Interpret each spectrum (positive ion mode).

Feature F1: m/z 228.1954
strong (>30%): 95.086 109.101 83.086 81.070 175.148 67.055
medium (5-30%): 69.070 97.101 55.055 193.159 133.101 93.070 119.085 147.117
The ion is C13H26NO2+. Class: Fatty Acyls. Confidence 1.00. tR 18.9 min.
Assigned peaks: 193.159 C13H21O+ | 175.148 C13H19+ | 147.117 C11H15+ | 133.101 C10H13+ | 119.085 C9H11+ | 109.101 C8H13+ | 97.101 C7H13+ | 95.086 C7H11+ | 93.070 C7H9+ | 83.086 C6H11+ | 81.070 C6H9+ | 69.070 C5H9+ | 67.055 C5H7+ | 55.055 C4H7+

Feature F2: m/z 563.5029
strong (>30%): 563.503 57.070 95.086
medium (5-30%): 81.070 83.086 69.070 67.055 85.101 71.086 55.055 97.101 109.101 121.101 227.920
Ion C36H67O4+, likely [M+H-H2O]+ of C36H68O5; structure open. Class: Glycerolipids. Confidence 0.94. tR 18.9 min.
Assigned peaks: 563.503 C36H67O4+ precursor | 121.101 C9H13+ | 109.101 C8H13+ | 97.101 C7H13+ | 95.086 C7H11+ | 85.101 C6H13+ | 83.086 C6H11+ | 81.070 C6H9+ | 71.086 C5H11+ | 69.070 C5H9+ | 67.055 C5H7+ | 57.070 C4H9+ | 55.055 C4H7+

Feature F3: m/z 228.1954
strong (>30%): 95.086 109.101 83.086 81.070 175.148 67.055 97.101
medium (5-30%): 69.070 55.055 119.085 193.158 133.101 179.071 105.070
The ion is C13H26NO2+. Class: Fatty Acyls. Confidence 1.00. tR 18.9 min.
Assigned peaks: 193.158 C13H21O+ | 175.148 C13H19+ | 133.101 C10H13+ | 119.085 C9H11+ | 109.101 C8H13+ | 105.070 C8H9+ | 97.101 C7H13+ | 95.086 C7H11+ | 83.086 C6H11+ | 81.070 C6H9+ | 69.070 C5H9+ | 67.055 C5H7+ | 55.055 C4H7+

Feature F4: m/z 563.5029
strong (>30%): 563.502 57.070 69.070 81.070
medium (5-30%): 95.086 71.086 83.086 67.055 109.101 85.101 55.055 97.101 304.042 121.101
Ion C36H67O4+, likely [M+H-H2O]+ of C36H68O5; structure open. Class: Glycerolipids. Confidence 0.93. tR 18.9 min.
Assigned peaks: 563.502 C36H67O4+ precursor | 121.101 C9H13+ | 109.101 C8H13+ | 97.101 C7H13+ | 95.086 C7H11+ | 85.101 C6H13+ | 83.086 C6H11+ | 81.070 C6H9+ | 71.086 C5H11+ | 69.070 C5H9+ | 67.055 C5H7+ | 57.070 C4H9+ | 55.055 C4H7+

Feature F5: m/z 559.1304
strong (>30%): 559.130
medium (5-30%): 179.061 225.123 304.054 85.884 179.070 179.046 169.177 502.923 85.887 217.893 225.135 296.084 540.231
Unknown. tR 18.9 min.

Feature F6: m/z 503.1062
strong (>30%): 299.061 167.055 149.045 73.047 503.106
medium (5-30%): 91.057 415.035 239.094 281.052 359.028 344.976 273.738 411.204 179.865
Unassigned. tR 19.0 min.

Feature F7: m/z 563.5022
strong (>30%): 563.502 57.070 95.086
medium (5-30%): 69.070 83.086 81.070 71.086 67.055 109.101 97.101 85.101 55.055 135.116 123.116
Ion C36H67O4+, likely [M+H-H2O]+ of C36H68O5; structure open. Class: Glycerolipids. Confidence 0.94. tR 19.0 min.
Assigned peaks: 563.502 C36H67O4+ precursor | 135.116 C10H15+ | 123.116 C9H15+ | 109.101 C8H13+ | 97.101 C7H13+ | 95.086 C7H11+ | 85.101 C6H13+ | 83.086 C6H11+ | 81.070 C6H9+ | 71.086 C5H11+ | 69.070 C5H9+ | 67.055 C5H7+ | 57.070 C4H9+ | 55.055 C4H7+

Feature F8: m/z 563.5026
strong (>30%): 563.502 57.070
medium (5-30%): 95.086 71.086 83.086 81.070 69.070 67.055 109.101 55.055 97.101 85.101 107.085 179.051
Ion C36H67O4+, likely [M+H-H2O]+ of C36H68O5; structure open. Class: Glycerolipids. Confidence 0.94. tR 19.0 min.
Assigned peaks: 563.502 C36H67O4+ precursor | 109.101 C8H13+ | 107.085 C8H11+ | 97.101 C7H13+ | 95.086 C7H11+ | 85.101 C6H13+ | 83.086 C6H11+ | 81.070 C6H9+ | 71.086 C5H11+ | 69.070 C5H9+ | 67.055 C5H7+ | 57.070 C4H9+ | 55.055 C4H7+

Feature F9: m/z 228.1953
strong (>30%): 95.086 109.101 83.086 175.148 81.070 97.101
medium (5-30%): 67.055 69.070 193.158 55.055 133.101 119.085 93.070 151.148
The ion is C13H26NO2+. Class: Fatty Acyls. Confidence 1.00. tR 19.0 min.
Assigned peaks: 193.158 C13H21O+ | 175.148 C13H19+ | 151.148 C11H19+ | 133.101 C10H13+ | 119.085 C9H11+ | 109.101 C8H13+ | 97.101 C7H13+ | 95.086 C7H11+ | 93.070 C7H9+ | 83.086 C6H11+ | 81.070 C6H9+ | 69.070 C5H9+ | 67.055 C5H7+ | 55.055 C4H7+

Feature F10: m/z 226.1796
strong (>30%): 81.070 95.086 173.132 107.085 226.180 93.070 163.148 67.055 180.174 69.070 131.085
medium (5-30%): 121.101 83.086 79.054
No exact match. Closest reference: Brassylic acid, O=C(O)CCCCCCCCCCCC(=O)O ([M+H-H2O]+ 227.1642), shifted by -0.9840 (+HN -O). That gives C13H24NO2+. The formula is firmer than the structure. tR 19.0 min.
Assigned peaks: 226.180 C13H24NO2+ precursor | 180.174 C12H22N+ | 173.132 C13H17+ | 163.148 C12H19+ | 131.085 C10H11+ | 121.101 C9H13+ | 107.085 C8H11+ | 95.086 C7H11+ | 93.070 C7H9+ | 83.086 C6H11+ | 81.070 C6H9+ | 79.054 C6H7+

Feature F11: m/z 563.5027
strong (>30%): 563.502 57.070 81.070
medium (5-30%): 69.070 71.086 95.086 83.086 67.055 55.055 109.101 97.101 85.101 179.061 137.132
Ion C36H67O4+, likely [M+H-H2O]+ of C36H68O5; structure open. Class: Glycerolipids. Confidence 0.94. tR 19.0 min.
Assigned peaks: 563.502 C36H67O4+ precursor | 137.132 C10H17+ | 109.101 C8H13+ | 97.101 C7H13+ | 95.086 C7H11+ | 85.101 C6H13+ | 83.086 C6H11+ | 81.070 C6H9+ | 71.086 C5H11+ | 69.070 C5H9+ | 67.055 C5H7+ | 57.070 C4H9+ | 55.055 C4H7+

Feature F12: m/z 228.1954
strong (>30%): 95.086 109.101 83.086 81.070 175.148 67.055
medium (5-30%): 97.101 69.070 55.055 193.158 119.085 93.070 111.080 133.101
The ion is C13H26NO2+. Confidence 1.00. tR 19.1 min.
Assigned peaks: 193.158 C13H21O+ | 175.148 C13H19+ | 133.101 C10H13+ | 119.085 C9H11+ | 111.080 C7H11O+ | 109.101 C8H13+ | 97.101 C7H13+ | 95.086 C7H11+ | 93.070 C7H9+ | 83.086 C6H11+ | 81.070 C6H9+ | 69.070 C5H9+ | 67.055 C5H7+ | 55.055 C4H7+

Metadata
This injection: run type: pooled QC; method: positive ionization, MS/MS, C18 HPLC-HRMS
Project: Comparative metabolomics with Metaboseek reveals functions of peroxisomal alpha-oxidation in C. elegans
